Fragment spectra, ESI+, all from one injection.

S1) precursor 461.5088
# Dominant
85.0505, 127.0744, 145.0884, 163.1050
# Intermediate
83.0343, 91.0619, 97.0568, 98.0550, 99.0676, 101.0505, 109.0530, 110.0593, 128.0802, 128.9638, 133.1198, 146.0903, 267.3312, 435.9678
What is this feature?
Unassigned. Observed at 8.1 min.

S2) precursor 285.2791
# Dominant
95.0856 [C7H11+], 97.1018 [C7H13+], 109.1009 [C8H13+], 111.1162 [C8H15+], 123.1183, 125.1317 [C9H17+], 137.1319 [C10H17+], 249.2639, 267.2701 [C18H35O+ loss of H2O], 285.2809 [C18H37O2+ precursor]
# Intermediate
83.0826, 84.0876, 112.1237, 139.1501, 151.1468 [C11H19+], 153.1621, 166.1661, 249.1476
Which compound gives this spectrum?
Ion formula C18H37O2+; adduct and structure open. Observed at 7.3 min.

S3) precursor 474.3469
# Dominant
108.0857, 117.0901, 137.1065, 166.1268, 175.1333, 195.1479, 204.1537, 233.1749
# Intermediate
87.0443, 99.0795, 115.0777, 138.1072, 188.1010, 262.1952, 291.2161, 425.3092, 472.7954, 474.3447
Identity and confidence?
Unassigned. Observed at 6.9 min.

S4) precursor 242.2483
# Dominant
85.1008 [C6H13+], 99.1168 [C7H15+], 113.1329 [C8H17+], 183.2094 [C13H27+ loss of C2H5NO]
# Intermediate
76.8961, 77.1054, 86.1059, 90.9833, 100.1181, 114.1314, 127.1485 [C9H19+], 128.1500, 141.1646 [C10H21+], 177.0058, 198.9519, 223.0373, 224.2384 [C15H30N+ loss of H2O], 242.2490 [C15H32NO+ precursor]
What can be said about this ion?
Ion formula C15H32NO+; adduct and structure open. Observed at 7.2 min.

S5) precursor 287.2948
# Dominant
83.0854 [C6H11+], 97.1006 [C7H13+], 111.1165 [C8H15+], 125.1324 [C9H17+], 139.1476 [C10H19+], 269.2831 [C18H37O+ loss of H2O]
# Intermediate
83.1097, 85.1023 [C6H13+], 99.1154 [C7H15+], 112.1192, 115.1094, 126.1362, 127.1470 [C9H19+], 153.1651 [C11H21+], 155.1822, 181.1972, 251.2756, 270.2904
What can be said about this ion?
Ion formula C18H39O2+; adduct and structure open. Likely class: Fatty Acyls. Observed at 6.9 min.

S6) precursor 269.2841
# Dominant
83.0860 [C6H11+], 97.1011 [C7H13+], 111.1161 [C8H15+]
# Intermediate
84.0895, 85.1023 [C6H13+], 97.0254, 98.1054, 113.1322 [C8H17+], 125.1333 [C9H17+], 139.1472 [C10H19+], 140.1544, 141.1618, 157.0886, 169.1936 [C12H25+], 221.1531, 248.1384, 251.2705, 269.2848 [C18H37O+ precursor]
Best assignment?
Ion formula C18H37O+; adduct and structure open. Observed at 6.9 min.

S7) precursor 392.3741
# Dominant
151.0968 [C6H15O4+]
# Intermediate
89.0593, 133.0869, 152.0993, 225.2563, 375.3464 [C22H47O4+ loss of NH3]
# Minor
85.0998, 88.9861, 127.0867, 153.0993, 155.1802, 226.2551, 268.8880, 353.2975, 353.3585, 359.4049, 374.3307, 376.3442
Annotation?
Ion C22H50NO4+, likely [M+NH4]+ of C22H46O4; structure open. Observed at 8.3 min.
Possible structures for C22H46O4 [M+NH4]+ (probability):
2-[2-(2-hexadecoxyethoxy)ethoxy]ethanol, CCCCCCCCCCCCCCCCOCCOCCOCCO, p=29%
2-[2-[2-(2-hexyldecoxy)ethoxy]ethoxy]ethanol, CCCCCCCCC(CCCCCC)COCCOCCOCCO, p=12%
other, p=59%

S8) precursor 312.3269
# Dominant
85.1017 [C6H13+], 99.1182, 113.1324 [C8H17+], 127.1477 [C9H19+], 141.1641 [C10H21+], 169.1942 [C12H25+], 183.2095 [C13H27+]
# Intermediate
84.8899, 85.0621, 97.1056, 100.1210, 114.1336, 155.1806 [C11H23+], 155.8253, 168.0447, 197.2261 [C14H29+], 211.2382, 253.2905 [C18H37+ loss of C2H5NO]
Annotation?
Ion formula C20H42NO+; adduct and structure open. Observed at 8.9 min.

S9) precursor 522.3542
# Dominant
104.1071 [C5H14NO+], 184.0735 [C5H15NO4P+], 522.3568 [C26H53NO7P+ precursor]
# Intermediate
140.0673, 155.0074, 166.0637, 184.1032, 185.9095, 205.0008, 233.0276, 238.9492, 258.1074, 333.0792, 394.0074, 453.1600, 493.2707, 516.4930, 520.0413
What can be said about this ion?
[M+H]+ of LPC 18:1, C26H52NO7P (rule-based lipid annotation). Observed at 6.2 min.

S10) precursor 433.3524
# Dominant
85.0287 [C4H5O2+], 127.0393 [C6H7O3+], 145.0499 [C6H9O4+], 163.0597 [C6H11O5+]
# Intermediate
86.0330, 91.0388 [C3H7O3+], 97.0277 [C5H5O2+], 109.0276 [C6H5O2+], 127.0619, 128.0426, 146.0535, 163.0873, 164.0626, 200.0441
# Minor
103.0495, 128.0613, 170.0142, 253.1646 [C11H25O6+]
What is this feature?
Ion C24H49O6+, likely [M+H]+ of C24H48O6; structure open. Likely class: Fatty Acyls. Observed at 7.5 min.
Possible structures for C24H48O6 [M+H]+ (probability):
Octadecyl D-glucoside, CCCCCCCCCCCCCCCCCCOC1OC(CO)C(O)C(O)C1O, p=17%
2-(hydroxymethyl)-6-(16-methylheptadecoxy)oxane-3,4,5-triol, CC(C)CCCCCCCCCCCCCCCOC1OC(CO)C(O)C(O)C1O, p=3%
other, p=80%

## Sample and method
Source given for the study: Homo sapiens
Acquired on: maXis
Material: personal beauty product
Method: UPLC-Q-TOF maXis positive mode
Project: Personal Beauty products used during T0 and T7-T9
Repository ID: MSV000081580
